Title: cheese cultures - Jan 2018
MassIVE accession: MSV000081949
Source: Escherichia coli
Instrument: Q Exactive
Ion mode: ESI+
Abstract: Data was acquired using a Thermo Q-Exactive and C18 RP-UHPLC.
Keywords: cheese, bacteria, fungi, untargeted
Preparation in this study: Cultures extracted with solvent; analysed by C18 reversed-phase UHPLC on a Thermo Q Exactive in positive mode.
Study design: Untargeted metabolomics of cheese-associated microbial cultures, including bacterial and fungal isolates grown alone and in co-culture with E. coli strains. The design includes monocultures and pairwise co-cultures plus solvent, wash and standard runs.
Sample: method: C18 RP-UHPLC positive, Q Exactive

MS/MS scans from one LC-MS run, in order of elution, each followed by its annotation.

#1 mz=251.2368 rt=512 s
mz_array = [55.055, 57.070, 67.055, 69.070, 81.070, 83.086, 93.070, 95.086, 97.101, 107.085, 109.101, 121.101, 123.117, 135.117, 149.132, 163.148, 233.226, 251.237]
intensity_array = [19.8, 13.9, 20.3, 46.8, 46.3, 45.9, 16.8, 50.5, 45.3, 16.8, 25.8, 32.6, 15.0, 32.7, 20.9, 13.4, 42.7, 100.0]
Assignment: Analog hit: FA 18:1 | [M+H-H2O]+ | delta -14.0157 | -CH2. Ion formula C17H31O+.
Peaks: m/z 251.237 precursor; m/z 233.226 C17H29+; m/z 163.148 C12H19+; m/z 149.132 C11H17+; m/z 135.117 C10H15+; m/z 123.117 C9H15+; m/z 121.101 C9H13+; m/z 109.101 C8H13+; m/z 107.085 C8H11+; m/z 97.101 C7H13+; m/z 95.086 C7H11+; m/z 93.070 C7H9+; m/z 83.086 C6H11+; m/z 81.070 C6H9+; m/z 69.070 C5H9+; m/z 67.055 C5H7+; m/z 57.070 C4H9+; m/z 55.055 C4H7+

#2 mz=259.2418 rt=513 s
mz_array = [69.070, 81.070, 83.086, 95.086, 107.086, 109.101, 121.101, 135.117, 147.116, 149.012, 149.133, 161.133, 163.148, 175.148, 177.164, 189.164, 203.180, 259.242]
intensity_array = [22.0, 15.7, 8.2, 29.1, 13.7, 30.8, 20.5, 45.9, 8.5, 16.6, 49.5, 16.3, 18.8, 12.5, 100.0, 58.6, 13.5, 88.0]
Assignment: Composition C19H31+; not identified further.
Peaks: m/z 259.242 precursor; m/z 203.180 C15H23+; m/z 189.164 C14H21+; m/z 177.164 C13H21+; m/z 175.148 C13H19+; m/z 163.148 C12H19+; m/z 161.133 C12H17+; m/z 149.133 C11H17+; m/z 147.116 C11H15+; m/z 135.117 C10H15+; m/z 121.101 C9H13+; m/z 109.101 C8H13+; m/z 107.086 C8H11+; m/z 95.086 C7H11+; m/z 83.086 C6H11+; m/z 81.070 C6H9+; m/z 69.070 C5H9+

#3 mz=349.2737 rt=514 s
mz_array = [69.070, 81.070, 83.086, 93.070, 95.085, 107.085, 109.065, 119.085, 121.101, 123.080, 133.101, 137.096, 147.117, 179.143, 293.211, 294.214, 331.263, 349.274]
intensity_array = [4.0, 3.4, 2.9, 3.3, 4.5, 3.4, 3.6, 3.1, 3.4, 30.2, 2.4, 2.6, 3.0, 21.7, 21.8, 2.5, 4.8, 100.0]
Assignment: C22H37O3+; most likely C22H36O3 as [M+H]+. No structure assigned.
Ranked candidates for C22H36O3 [M+H]+: CCCC=Cc1oc(CCCCCCCCCCC(=O)O)c(C)c1C 0.30; something else 0.70
Peaks: m/z 349.274 precursor; m/z 331.263 C22H35O2+; m/z 293.211 C18H29O3+; m/z 179.143 C12H19O+; m/z 147.117 C11H15+; m/z 137.096 C9H13O+; m/z 133.101 C10H13+; m/z 123.080 C8H11O+; m/z 121.101 C9H13+; m/z 119.085 C9H11+; m/z 109.065 C7H9O+; m/z 107.085 C8H11+; m/z 95.085 C7H11+; m/z 93.070 C7H9+; m/z 83.086 C6H11+; m/z 81.070 C6H9+; m/z 69.070 C5H9+

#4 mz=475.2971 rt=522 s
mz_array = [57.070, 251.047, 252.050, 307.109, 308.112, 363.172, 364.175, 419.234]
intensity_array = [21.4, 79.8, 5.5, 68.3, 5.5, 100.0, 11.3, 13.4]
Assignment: C28H44O4P+; most likely C28H43O4P as [M+H]+. No structure assigned. Class: Organic phosphoric acids and derivatives.
Ranked candidates for C28H43O4P [M+H]+: bis(2,4-ditert-butylphenyl) hydrogen phosphate, CC(C)(C)c1ccc(OP(=O)(O)Oc2ccc(C(C)(C)C)cc2C(C)(C)C)c(C(C)(C)C)c1 0.30; bis(2,6-ditert-butylphenyl) hydrogen phosphate, CC(C)(C)c1cccc(C(C)(C)C)c1OP(=O)(O)Oc1c(C(C)(C)C)cccc1C(C)(C)C 0.07; CC(C)(C)CC(C)(C)c1ccc(OP(=O)(O)Oc2ccc(C(C)(C)CC(C)(C)C)cc2)cc1 0.04; bis(3,5-ditert-butylphenyl) hydrogen phosphate, CC(C)(C)c1cc(OP(=O)(O)Oc2cc(C(C)(C)C)cc(C(C)(C)C)c2)cc(C(C)(C)C)c1 0.03; something else 0.56
Peaks: m/z 419.234 C24H36O4P+; m/z 363.172 C20H28O4P+; m/z 307.109 C16H20O4P+; m/z 251.047 C12H12O4P+; m/z 57.070 C4H9+

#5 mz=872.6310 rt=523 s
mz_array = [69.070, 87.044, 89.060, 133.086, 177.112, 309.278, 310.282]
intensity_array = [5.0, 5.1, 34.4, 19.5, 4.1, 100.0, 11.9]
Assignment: C44H90NO15+; most likely C44H86O15 as [M+NH4]+. No structure assigned.
Ranked candidates for C44H86O15 [M+NH4]+: CCCCCCCCC=CCCCCCCCC(=O)OCCOCCOCCOCCOCCOCCOCCOCCOCCOCCOCCOCCOCCO (in silico) 0.20; something else 0.80
Peaks: m/z 309.278 C20H37O2+; m/z 177.112 C8H17O4+; m/z 133.086 C6H13O3+; m/z 89.060 C4H9O2+; m/z 87.044 C4H7O2+; m/z 69.070 C5H9+

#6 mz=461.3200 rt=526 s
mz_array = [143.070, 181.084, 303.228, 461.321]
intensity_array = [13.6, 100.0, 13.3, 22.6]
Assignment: No annotation.

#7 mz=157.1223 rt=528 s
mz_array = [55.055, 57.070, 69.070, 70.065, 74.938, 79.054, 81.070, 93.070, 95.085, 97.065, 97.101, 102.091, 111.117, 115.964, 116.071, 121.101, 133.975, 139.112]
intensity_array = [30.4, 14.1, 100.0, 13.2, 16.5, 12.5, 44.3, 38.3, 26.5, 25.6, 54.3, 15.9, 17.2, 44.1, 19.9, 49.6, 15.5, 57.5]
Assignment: Neutral formula C9H16O2 ([M+H]+); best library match 4S-Hydroxy-2E-nonenal, SMILES CCCCCC(O)C=CC=O. Alternative with the same formula: Allyl hexanoate (C=CCOC(=O)CCCCC).
Peaks: m/z 139.112 C9H15O+; m/z 121.101 C9H13+; m/z 111.117 C8H15+; m/z 97.101 C7H13+; m/z 97.065 C6H9O+; m/z 95.085 C7H11+; m/z 93.070 C7H9+; m/z 81.070 C6H9+; m/z 79.054 C6H7+; m/z 69.070 C5H9+; m/z 57.070 C4H9+; m/z 55.055 C4H7+

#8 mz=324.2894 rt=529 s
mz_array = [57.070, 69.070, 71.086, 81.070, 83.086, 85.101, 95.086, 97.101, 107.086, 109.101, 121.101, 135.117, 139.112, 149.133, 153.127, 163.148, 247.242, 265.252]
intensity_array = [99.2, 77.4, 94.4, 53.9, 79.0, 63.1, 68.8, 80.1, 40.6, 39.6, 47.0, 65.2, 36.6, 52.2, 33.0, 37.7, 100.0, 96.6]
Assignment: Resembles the [M+H]+ spectrum of FA 18:1 amide (m/z 282.2791); the precursor differs by +C2H2O. Formula C20H37NO2, [M+H]+. Probably an acetyl group added; the site is not known. The scaffold is a hypothesis.
Peaks: m/z 265.252 C18H33O+; m/z 247.242 C18H31+; m/z 163.148 C12H19+; m/z 153.127 C10H17O+; m/z 149.133 C11H17+; m/z 139.112 C9H15O+; m/z 135.117 C10H15+; m/z 121.101 C9H13+; m/z 109.101 C8H13+; m/z 107.086 C8H11+; m/z 97.101 C7H13+; m/z 95.086 C7H11+; m/z 85.101 C6H13+; m/z 83.086 C6H11+; m/z 81.070 C6H9+; m/z 71.086 C5H11+; m/z 69.070 C5H9+; m/z 57.070 C4H9+

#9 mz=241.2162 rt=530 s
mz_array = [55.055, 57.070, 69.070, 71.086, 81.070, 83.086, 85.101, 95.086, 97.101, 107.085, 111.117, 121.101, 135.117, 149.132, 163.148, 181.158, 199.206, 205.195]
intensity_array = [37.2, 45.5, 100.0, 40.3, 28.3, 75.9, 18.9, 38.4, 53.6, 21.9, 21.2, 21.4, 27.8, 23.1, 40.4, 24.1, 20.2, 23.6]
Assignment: Level 3: related to the [M+H-H2O]+ ion of 16-hydroxypalmitic acid, O=C(O)CCCCCCCCCCCCCCCO, with -CH2 (-14.0157 Da). That gives C15H29O2+. The scaffold is a hypothesis.
Peaks: m/z 205.195 C15H25+; m/z 181.158 C12H21O+; m/z 163.148 C12H19+; m/z 121.101 C9H13+; m/z 111.117 C8H15+; m/z 107.085 C8H11+; m/z 97.101 C7H13+; m/z 95.086 C7H11+; m/z 85.101 C6H13+; m/z 83.086 C6H11+; m/z 81.070 C6H9+; m/z 71.086 C5H11+; m/z 69.070 C5H9+; m/z 57.070 C4H9+; m/z 55.055 C4H7+

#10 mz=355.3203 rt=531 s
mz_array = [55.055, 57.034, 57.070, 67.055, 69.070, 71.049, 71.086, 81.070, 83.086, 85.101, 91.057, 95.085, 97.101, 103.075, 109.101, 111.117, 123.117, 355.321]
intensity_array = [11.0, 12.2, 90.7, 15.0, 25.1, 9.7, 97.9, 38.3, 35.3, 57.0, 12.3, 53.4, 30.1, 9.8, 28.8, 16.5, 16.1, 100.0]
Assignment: Composition C22H43O3+; not identified further.
Peaks: m/z 355.321 precursor; m/z 123.117 C9H15+; m/z 111.117 C8H15+; m/z 109.101 C8H13+; m/z 103.075 C5H11O2+; m/z 97.101 C7H13+; m/z 95.085 C7H11+; m/z 85.101 C6H13+; m/z 83.086 C6H11+; m/z 81.070 C6H9+; m/z 71.086 C5H11+; m/z 71.049 C4H7O+; m/z 69.070 C5H9+; m/z 67.055 C5H7+; m/z 57.070 C4H9+; m/z 57.034 C3H5O+; m/z 55.055 C4H7+

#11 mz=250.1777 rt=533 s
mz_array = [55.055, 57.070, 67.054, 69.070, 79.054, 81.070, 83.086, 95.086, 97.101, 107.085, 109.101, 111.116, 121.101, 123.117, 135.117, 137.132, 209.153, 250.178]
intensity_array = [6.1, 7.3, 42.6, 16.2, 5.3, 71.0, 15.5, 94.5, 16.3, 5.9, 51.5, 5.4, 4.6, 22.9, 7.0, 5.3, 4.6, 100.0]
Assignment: Composition C13H25NNaO2+; not identified further. This ion alone may not settle the call.
Peaks: m/z 250.178 precursor; m/z 209.153 C13H21O2+; m/z 137.132 C10H17+; m/z 135.117 C10H15+; m/z 123.117 C9H15+; m/z 121.101 C9H13+; m/z 111.116 C8H15+; m/z 109.101 C8H13+; m/z 107.085 C8H11+; m/z 97.101 C7H13+; m/z 95.086 C7H11+; m/z 83.086 C6H11+; m/z 81.070 C6H9+; m/z 79.054 C6H7+; m/z 69.070 C5H9+; m/z 67.054 C5H7+; m/z 57.070 C4H9+; m/z 55.055 C4H7+

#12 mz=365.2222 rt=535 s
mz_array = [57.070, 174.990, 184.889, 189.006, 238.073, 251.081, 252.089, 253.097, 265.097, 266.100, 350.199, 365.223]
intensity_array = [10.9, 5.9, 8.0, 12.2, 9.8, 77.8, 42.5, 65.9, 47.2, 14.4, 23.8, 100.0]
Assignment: C23H29N2O2+; most likely C23H28N2O2 as [M+H]+. No structure assigned. Class: Anthracenes.
Ranked candidates for C23H28N2O2 [M+H]+: 1-(methylamino)-4-(octylamino)anthracene-9,10-dione, CCCCCCCCNc1ccc(NC)c2c1C(=O)c1ccccc1C2=O 0.47; 1-(2-ethylhexylamino)-4-(methylamino)anthracene-9,10-dione, CCCCC(CC)CNc1ccc(NC)c2c1C(=O)c1ccccc1C2=O 0.18; something else 0.35
Peaks: m/z 365.223 precursor; m/z 350.199 C22H26N2O2+•; m/z 265.097 C16H13N2O2+; m/z 253.097 C15H13N2O2+; m/z 252.089 C15H12N2O2+•; m/z 251.081 C15H11N2O2+; m/z 238.073 C14H10N2O2+•; m/z 57.070 C4H9+

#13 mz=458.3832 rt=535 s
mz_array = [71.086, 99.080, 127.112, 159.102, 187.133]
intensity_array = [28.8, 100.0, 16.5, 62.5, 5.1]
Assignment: Level 4: C26H52NO5+.
Peaks: m/z 187.133 C10H19O3+; m/z 159.102 C8H15O3+; m/z 127.112 C8H15O+; m/z 99.080 C6H11O+; m/z 71.086 C5H11+

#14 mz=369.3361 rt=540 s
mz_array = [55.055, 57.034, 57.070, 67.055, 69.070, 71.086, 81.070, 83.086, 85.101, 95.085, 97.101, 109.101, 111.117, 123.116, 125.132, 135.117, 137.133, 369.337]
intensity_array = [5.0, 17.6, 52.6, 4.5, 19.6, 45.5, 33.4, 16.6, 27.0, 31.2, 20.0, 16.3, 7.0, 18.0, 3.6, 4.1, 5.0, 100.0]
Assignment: Composition C23H45O3+; not identified further.
Peaks: m/z 369.337 precursor; m/z 137.133 C10H17+; m/z 135.117 C10H15+; m/z 125.132 C9H17+; m/z 123.116 C9H15+; m/z 111.117 C8H15+; m/z 109.101 C8H13+; m/z 97.101 C7H13+; m/z 95.085 C7H11+; m/z 85.101 C6H13+; m/z 83.086 C6H11+; m/z 81.070 C6H9+; m/z 71.086 C5H11+; m/z 69.070 C5H9+; m/z 67.055 C5H7+; m/z 57.070 C4H9+; m/z 57.034 C3H5O+; m/z 55.055 C4H7+

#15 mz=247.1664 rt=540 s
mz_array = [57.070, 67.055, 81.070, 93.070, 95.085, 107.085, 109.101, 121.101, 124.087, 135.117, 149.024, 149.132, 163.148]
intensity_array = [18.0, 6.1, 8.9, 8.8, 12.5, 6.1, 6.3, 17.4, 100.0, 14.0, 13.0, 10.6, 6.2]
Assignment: Composition C12H19N6+; not identified further.
Peaks: m/z 124.087 C6H10N3+; m/z 109.101 C8H13+; m/z 107.085 C8H11+; m/z 95.085 C7H11+; m/z 93.070 C7H9+; m/z 81.070 C6H9+; m/z 67.055 C5H7+; m/z 57.070 C4H9+

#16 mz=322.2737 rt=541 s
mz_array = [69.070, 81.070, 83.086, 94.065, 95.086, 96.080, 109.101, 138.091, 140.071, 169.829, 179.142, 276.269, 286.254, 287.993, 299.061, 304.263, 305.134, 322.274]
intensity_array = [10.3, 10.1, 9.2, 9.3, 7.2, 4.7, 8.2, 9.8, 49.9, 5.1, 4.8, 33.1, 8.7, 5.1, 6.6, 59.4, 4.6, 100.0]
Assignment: Composition C20H36NO2+; not identified further.
Peaks: m/z 322.274 precursor; m/z 304.263 C20H34NO+; m/z 276.269 C19H34N+; m/z 179.142 C12H19O+; m/z 140.071 C7H10NO2+; m/z 138.091 C8H12NO+; m/z 109.101 C8H13+; m/z 96.080 C6H10N+; m/z 95.086 C7H11+; m/z 94.065 C6H8N+; m/z 83.086 C6H11+; m/z 81.070 C6H9+; m/z 69.070 C5H9+

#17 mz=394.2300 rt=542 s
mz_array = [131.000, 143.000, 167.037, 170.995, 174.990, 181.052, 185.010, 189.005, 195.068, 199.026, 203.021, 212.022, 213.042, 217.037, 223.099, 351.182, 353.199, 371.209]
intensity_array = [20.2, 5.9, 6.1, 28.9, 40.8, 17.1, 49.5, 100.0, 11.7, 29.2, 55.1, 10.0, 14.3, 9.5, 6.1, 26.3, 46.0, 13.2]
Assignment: Unknown.

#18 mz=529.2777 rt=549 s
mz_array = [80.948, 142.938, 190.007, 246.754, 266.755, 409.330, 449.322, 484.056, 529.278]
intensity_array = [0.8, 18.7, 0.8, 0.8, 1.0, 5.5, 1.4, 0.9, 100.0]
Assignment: No confident match or formula.

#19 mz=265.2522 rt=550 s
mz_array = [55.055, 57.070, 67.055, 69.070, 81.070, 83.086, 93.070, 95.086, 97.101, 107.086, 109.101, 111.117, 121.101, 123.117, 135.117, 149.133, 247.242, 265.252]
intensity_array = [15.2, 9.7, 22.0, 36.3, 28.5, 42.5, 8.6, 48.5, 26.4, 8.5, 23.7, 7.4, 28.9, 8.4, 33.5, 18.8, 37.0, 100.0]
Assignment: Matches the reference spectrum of FA 18:1: C18H34O2, ion [M+H-H2O]+.
Peaks: m/z 265.252 precursor; m/z 247.242 C18H31+; m/z 149.133 C11H17+; m/z 135.117 C10H15+; m/z 123.117 C9H15+; m/z 121.101 C9H13+; m/z 111.117 C8H15+; m/z 109.101 C8H13+; m/z 107.086 C8H11+; m/z 97.101 C7H13+; m/z 95.086 C7H11+; m/z 93.070 C7H9+; m/z 83.086 C6H11+; m/z 81.070 C6H9+; m/z 69.070 C5H9+; m/z 67.055 C5H7+; m/z 57.070 C4H9+; m/z 55.055 C4H7+

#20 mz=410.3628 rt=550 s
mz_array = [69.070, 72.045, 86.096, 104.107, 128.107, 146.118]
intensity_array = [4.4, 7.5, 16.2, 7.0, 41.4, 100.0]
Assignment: C25H48NO3+; most likely C25H47NO3 as [M+H]+. No structure assigned.
Peaks: m/z 146.118 C7H16NO2+; m/z 128.107 C7H14NO+; m/z 104.107 C5H14NO+; m/z 86.096 C5H12N+; m/z 72.045 C3H6NO+; m/z 69.070 C5H9+

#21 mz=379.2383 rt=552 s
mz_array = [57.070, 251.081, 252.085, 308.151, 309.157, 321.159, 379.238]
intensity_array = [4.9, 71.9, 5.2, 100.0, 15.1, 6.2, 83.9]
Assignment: C24H31N2O2+; most likely C24H30N2O2 as [M+H]+. No structure assigned.
Ranked candidates for C24H30N2O2 [M+H]+: 1,4-bis(pentylamino)anthracene-9,10-dione, CCCCCNc1ccc(NCCCCC)c2c1C(=O)c1ccccc1C2=O 0.48; 1,4-bis(3-methylbutylamino)anthracene-9,10-dione, CC(C)CCNc1ccc(NCCC(C)C)c2c1C(=O)c1ccccc1C2=O 0.05; 1,4-bis(2-methylbutylamino)anthracene-9,10-dione, CCC(C)CNc1ccc(NCC(C)CC)c2c1C(=O)c1ccccc1C2=O 0.04; 1,5-bis(pentylamino)anthracene-9,10-dione, CCCCCNc1cccc2c1C(=O)c1cccc(NCCCCC)c1C2=O 0.03; something else 0.40
Peaks: m/z 379.238 precursor; m/z 321.159 C20H21N2O2+; m/z 308.151 C19H20N2O2+•; m/z 251.081 C15H11N2O2+; m/z 57.070 C4H9+

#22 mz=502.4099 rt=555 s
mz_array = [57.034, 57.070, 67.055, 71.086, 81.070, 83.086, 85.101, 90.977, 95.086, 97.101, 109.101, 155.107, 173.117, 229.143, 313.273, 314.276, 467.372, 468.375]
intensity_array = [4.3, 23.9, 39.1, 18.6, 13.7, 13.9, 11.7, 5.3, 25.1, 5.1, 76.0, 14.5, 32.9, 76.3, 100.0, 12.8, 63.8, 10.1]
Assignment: Ion formula probably C28H56NO6+.
Peaks: m/z 467.372 C28H51O5+; m/z 313.273 C19H37O3+; m/z 229.143 C12H21O4+; m/z 173.117 C9H17O3+; m/z 155.107 C9H15O2+; m/z 109.101 C8H13+; m/z 97.101 C7H13+; m/z 95.086 C7H11+; m/z 85.101 C6H13+; m/z 83.086 C6H11+; m/z 81.070 C6H9+; m/z 71.086 C5H11+; m/z 67.055 C5H7+; m/z 57.070 C4H9+; m/z 57.034 C3H5O+

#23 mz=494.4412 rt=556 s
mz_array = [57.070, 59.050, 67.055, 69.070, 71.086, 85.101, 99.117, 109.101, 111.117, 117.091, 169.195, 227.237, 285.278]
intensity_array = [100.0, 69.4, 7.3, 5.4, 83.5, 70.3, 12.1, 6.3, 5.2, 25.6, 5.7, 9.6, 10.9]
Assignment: C27H60NO6+; most likely C27H56O6 as [M+NH4]+. No structure assigned.
Ranked candidates for C27H56O6 [M+NH4]+: CCCCCCCCCCCCOCC(C)OCC(C)OCC(C)OCC(C)OCC(C)O (in silico) 0.19; CCCCCCCCCCCCOC(C)COC(C)COC(C)COC(C)COC(C)CO 0.12; something else 0.69
Peaks: m/z 227.237 C15H31O+; m/z 169.195 C12H25+; m/z 117.091 C6H13O2+; m/z 111.117 C8H15+; m/z 109.101 C8H13+; m/z 99.117 C7H15+; m/z 85.101 C6H13+; m/z 71.086 C5H11+; m/z 69.070 C5H9+; m/z 67.055 C5H7+; m/z 59.050 C3H7O+; m/z 57.070 C4H9+

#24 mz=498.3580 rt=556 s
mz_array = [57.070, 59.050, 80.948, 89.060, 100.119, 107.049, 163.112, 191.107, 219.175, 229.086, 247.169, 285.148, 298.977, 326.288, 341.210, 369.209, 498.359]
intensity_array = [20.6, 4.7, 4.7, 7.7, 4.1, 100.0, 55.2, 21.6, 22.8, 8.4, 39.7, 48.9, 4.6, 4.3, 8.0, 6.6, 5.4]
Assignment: Composition C31H48NO4+; not identified further.
Peaks: m/z 498.359 precursor; m/z 341.210 C22H29O3+; m/z 285.148 C18H21O3+; m/z 247.169 C16H23O2+; m/z 229.086 C14H13O3+; m/z 219.175 C15H23O+; m/z 191.107 C12H15O2+; m/z 163.112 C11H15O+; m/z 107.049 C7H7O+; m/z 59.050 C3H7O+; m/z 57.070 C4H9+

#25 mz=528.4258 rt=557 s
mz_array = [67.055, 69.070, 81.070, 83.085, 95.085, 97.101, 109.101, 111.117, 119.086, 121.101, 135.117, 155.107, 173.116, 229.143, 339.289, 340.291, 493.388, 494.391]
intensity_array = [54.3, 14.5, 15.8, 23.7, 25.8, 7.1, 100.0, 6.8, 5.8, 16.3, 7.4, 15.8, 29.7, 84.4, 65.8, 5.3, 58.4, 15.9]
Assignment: Composition C30H58NO6+; not identified further.
Peaks: m/z 493.388 C30H53O5+; m/z 339.289 C21H39O3+; m/z 229.143 C12H21O4+; m/z 173.116 C9H17O3+; m/z 155.107 C9H15O2+; m/z 135.117 C10H15+; m/z 121.101 C9H13+; m/z 119.086 C9H11+; m/z 111.117 C8H15+; m/z 109.101 C8H13+; m/z 97.101 C7H13+; m/z 95.085 C7H11+; m/z 83.085 C6H11+; m/z 81.070 C6H9+; m/z 69.070 C5H9+; m/z 67.055 C5H7+

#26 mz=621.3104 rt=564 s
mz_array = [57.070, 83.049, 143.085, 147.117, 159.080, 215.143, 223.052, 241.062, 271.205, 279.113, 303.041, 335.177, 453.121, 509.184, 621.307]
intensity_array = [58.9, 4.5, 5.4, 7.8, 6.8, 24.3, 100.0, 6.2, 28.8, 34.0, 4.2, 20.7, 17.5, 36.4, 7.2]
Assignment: C33H51O7P2+; most likely C33H50O7P2 as [M+H]+. No structure assigned.
Ranked candidates for C33H50O7P2 [M+H]+: CC(C)(C)c1ccc(OP2OCC3(CO2)COP(=O)(Oc2ccc(C(C)(C)C)cc2C(C)(C)C)OC3)c(C(C)(C)C)c1 0.30; CC(C)(C)c1ccc(OP2(=O)OCC3(CO2)COP(=O)(c2ccc(C(C)(C)C)cc2C(C)(C)C)OC3)c(C(C)(C)C)c1 (in silico) 0.03; something else 0.67
Peaks: m/z 621.307 precursor; m/z 509.184 C25H35O7P2+; m/z 335.177 C19H28O3P+; m/z 271.205 C19H27O+; m/z 241.062 C11H14O4P+; m/z 223.052 C11H12O3P+; m/z 215.143 C15H19O+; m/z 159.080 C11H11O+; m/z 147.117 C11H15+; m/z 143.085 C11H11+; m/z 83.049 C5H7O+; m/z 57.070 C4H9+

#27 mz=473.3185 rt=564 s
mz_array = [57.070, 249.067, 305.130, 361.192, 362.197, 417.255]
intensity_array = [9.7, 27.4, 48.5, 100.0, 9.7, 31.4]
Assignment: C29H46O3P+; most likely C29H45O3P as [M+H]+. No structure assigned.
Ranked candidates for C29H45O3P [M+H]+: CC(C)(C)c1ccc(OP(C)(=O)Oc2ccc(C(C)(C)C)cc2C(C)(C)C)c(C(C)(C)C)c1 0.25; bis(2,4-ditert-butylphenyl) methyl phosphite, COP(Oc1ccc(C(C)(C)C)cc1C(C)(C)C)Oc1ccc(C(C)(C)C)cc1C(C)(C)C 0.14; Cc1cc(C(C)(C)C)c(OP(O)Oc2ccc(C(C)(C)C)cc2C(C)(C)C)c(C(C)(C)C)c1 0.11; something else 0.50
Peaks: m/z 417.255 C25H38O3P+; m/z 361.192 C21H30O3P+; m/z 305.130 C17H22O3P+; m/z 249.067 C13H14O3P+; m/z 57.070 C4H9+

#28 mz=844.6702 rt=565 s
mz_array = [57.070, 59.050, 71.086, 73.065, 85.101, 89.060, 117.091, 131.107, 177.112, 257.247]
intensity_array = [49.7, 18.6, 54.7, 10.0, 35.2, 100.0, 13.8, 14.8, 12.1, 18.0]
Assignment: C44H94NO13+; most likely C44H90O13 as [M+NH4]+. No structure assigned.
Ranked candidates for C44H90O13 [M+NH4]+: CCCCCCCCCCCCOCCOCCOCCOCCOCCOCCOCCOCCOCCOCCOCCOCCOCCCCCCCC 0.05; CCCCCCCCCCCCCCOCC(C)OCC(C)OCC(C)OCC(C)OCC(C)OCC(C)OCCOCCOCCOCCOCCOCCO 0.05; something else 0.90
Peaks: m/z 257.247 C16H33O2+; m/z 131.107 C7H15O2+; m/z 117.091 C6H13O2+; m/z 85.101 C6H13+; m/z 73.065 C4H9O+; m/z 71.086 C5H11+; m/z 59.050 C3H7O+; m/z 57.070 C4H9+

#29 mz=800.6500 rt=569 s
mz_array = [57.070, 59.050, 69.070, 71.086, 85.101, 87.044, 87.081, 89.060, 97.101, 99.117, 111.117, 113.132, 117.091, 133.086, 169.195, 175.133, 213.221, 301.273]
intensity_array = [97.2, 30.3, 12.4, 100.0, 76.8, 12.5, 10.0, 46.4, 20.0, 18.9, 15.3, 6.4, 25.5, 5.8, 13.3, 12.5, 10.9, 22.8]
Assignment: C42H90NO12+; most likely C42H86O12 as [M+NH4]+. No structure assigned.
Peaks: m/z 301.273 C18H37O3+; m/z 213.221 C14H29O+; m/z 175.133 C9H19O3+; m/z 169.195 C12H25+; m/z 117.091 C6H13O2+; m/z 113.132 C8H17+; m/z 111.117 C8H15+; m/z 99.117 C7H15+; m/z 97.101 C7H13+; m/z 87.081 C5H11O+; m/z 87.044 C4H7O2+; m/z 85.101 C6H13+; m/z 71.086 C5H11+; m/z 69.070 C5H9+; m/z 59.050 C3H7O+; m/z 57.070 C4H9+
